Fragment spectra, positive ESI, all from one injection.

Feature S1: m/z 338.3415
81.0701 34 C6H9+; 83.0857 55 C6H11+; 93.0699 16 C7H9+; 95.0856 38 C7H11+; 97.1012 53 C7H13+; 100.0757 18 C5H10NO+; 107.0855 16 C8H11+; 109.1013 25 C8H13+; 111.0805 16 C7H11O+; 111.1169 27 C8H15+; 114.0914 17 C6H12NO+; 121.1012 29 C9H13+; 123.1170 16 C9H15+; 135.1169 29 C10H15+; 149.1325 20 C11H17+; 303.3040 40 C22H39+ (loss of H2O + NH3); 321.3152 49 C22H41O+ (loss of NH3); 338.3416 100 C22H44NO+ (precursor)
-> Ion C22H44NO+, likely [M+H]+ of C22H43NO; structure open. Class: Fatty Acyls. (p = 0.97). tR 12.5 min.

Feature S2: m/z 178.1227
88.0214 3; 91.0543 15 C7H7+ (loss of C4H9NO); 119.0492 45 C8H7O+ (loss of C3H9N); 178.1227 100 C11H16NO+ (precursor)
-> Ion formula C11H16NO+; adduct and structure open. (p = 1.00). tR 14.7 min.
Candidates for C11H16NO [M]+, with the chance of each: [(E)-2-(4-hydroxyphenyl)ethenyl]-trimethylazanium, C[N+](C)(C)C=Cc1ccc(O)cc1, p=12%; trimethyl(phenacyl)azanium, C[N+](C)(C)CC(=O)c1ccccc1, p=10%; trimethyl-(4-methylbenzoyl)azanium, Cc1ccc(C(=O)[N+](C)(C)C)cc1, p=6%; (2-formylphenyl)methyl-trimethylazanium, C[N+](C)(C)Cc1ccccc1C=O, p=5%; other, p=67%

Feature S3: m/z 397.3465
81.0702 6 C6H9+; 83.0494 6 C5H7O+; 83.0857 51 C6H11+; 97.0649 100 C6H9O+; 109.0649 71 C7H9O+; 122.8296 4; 125.1325 21 C9H17+; 175.1481 4 C13H19+; 327.2654 5; 397.3469 98 C28H45O+ (precursor)
-> Ion formula C28H45O+; adduct and structure open. Class: Steroids and steroid derivatives. (p = 1.00). tR 12.2 min.

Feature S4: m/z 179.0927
95.0605 22 C5H7N2+ (loss of C3H4N2O); 120.0557 6 C6H6N3+ (loss of C2H5NO); 137.0823 100 C6H9N4+ (loss of C2H2O); 161.0823 4 C8H9N4+ (loss of H2O); 179.0931 16 C8H11N4O+ (precursor)
-> Ion formula C8H11N4O+; adduct and structure open. (p = 1.00). tR 11.9 min.

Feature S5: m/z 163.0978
79.0293 4 C4H3N2+ (loss of C4H8N2); 81.0449 40 C4H5N2+ (loss of C4H6N2); 82.0527 40; 95.0603 11 C5H7N2+ (loss of C3H4N2); 97.0761 5 C5H9N2+ (loss of C3H2N2); 98.0714 8 C4H8N3+ (loss of C4H3N); 121.0760 4 C7H9N2+ (loss of CH2N2); 122.0714 100 C6H8N3+ (loss of C2H3N); 123.0792 30 C6H9N3+•; 136.0871 41 C7H10N3+ (loss of HCN); 140.0819 26; 163.0979 80 C8H11N4+ (precursor)
-> Ion formula C8H11N4+; adduct and structure open. (p = 1.00). tR 12.2 min.

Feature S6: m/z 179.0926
95.0604 22 C5H7N2+ (loss of C3H4N2O); 120.0558 7 C6H6N3+ (loss of C2H5NO); 137.0823 100 C6H9N4+ (loss of C2H2O); 161.0824 4 C8H9N4+ (loss of H2O); 179.0929 18 C8H11N4O+ (precursor)
-> Ion formula C8H11N4O+; adduct and structure open. (p = 1.00). tR 12.1 min.

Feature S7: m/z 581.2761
105.0705 2 C8H9+; 109.1012 9 C8H13+; 119.0855 4 C9H11+; 121.1014 2 C9H13+; 133.1015 2 C10H13+; 143.0863 2 C11H11+; 167.1068 3 C10H15O2+; 173.1329 4 C13H17+; 487.2499 14; 503.2460 7; 504.2528 3; 518.2682 2 C33H34N4O2+•; 519.2789 5; 535.2722 7 C33H35N4O3+ (loss of CH2O2); 549.2527 5; 553.2845 3; 563.2664 18 C34H35N4O4+ (loss of H2O); 581.2768 100 C34H37N4O5+ (precursor)
-> Ion formula C34H37N4O5+; adduct and structure open. Class: Tetrapyrroles and derivatives. (p = 0.93). tR 11.4 min.

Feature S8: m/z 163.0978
81.0450 33 C4H5N2+ (loss of C4H6N2); 82.0528 33; 95.0603 11 C5H7N2+ (loss of C3H4N2); 97.0760 7 C5H9N2+ (loss of C3H2N2); 98.0714 6 C4H8N3+ (loss of C4H3N); 122.0714 100 C6H8N3+ (loss of C2H3N); 123.0793 30 C6H9N3+•; 136.0871 34 C7H10N3+ (loss of HCN); 140.0819 23; 163.0981 77 C8H11N4+ (precursor)
-> Ion formula C8H11N4+; adduct and structure open. (p = 1.00). tR 12.0 min.

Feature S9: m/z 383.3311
81.0701 6 C6H9+; 97.0650 88 C6H9O+; 109.0650 56 C7H9O+; 111.1169 74 C8H15+; 131.8913 4; 271.2051 7 C19H27O+; 383.3312 100 C27H43O+ (precursor)
-> Ion formula C27H43O+; adduct and structure open. Class: Steroids and steroid derivatives. (p = 1.00). tR 11.4 min.

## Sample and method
Source given for the study: environmental samples
Instrument: Q Exactive
Study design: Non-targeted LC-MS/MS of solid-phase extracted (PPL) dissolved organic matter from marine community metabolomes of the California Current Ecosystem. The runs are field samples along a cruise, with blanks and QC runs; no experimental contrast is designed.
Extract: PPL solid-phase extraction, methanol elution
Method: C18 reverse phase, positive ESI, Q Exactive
Material: seawater dissolved organic matter
Dataset: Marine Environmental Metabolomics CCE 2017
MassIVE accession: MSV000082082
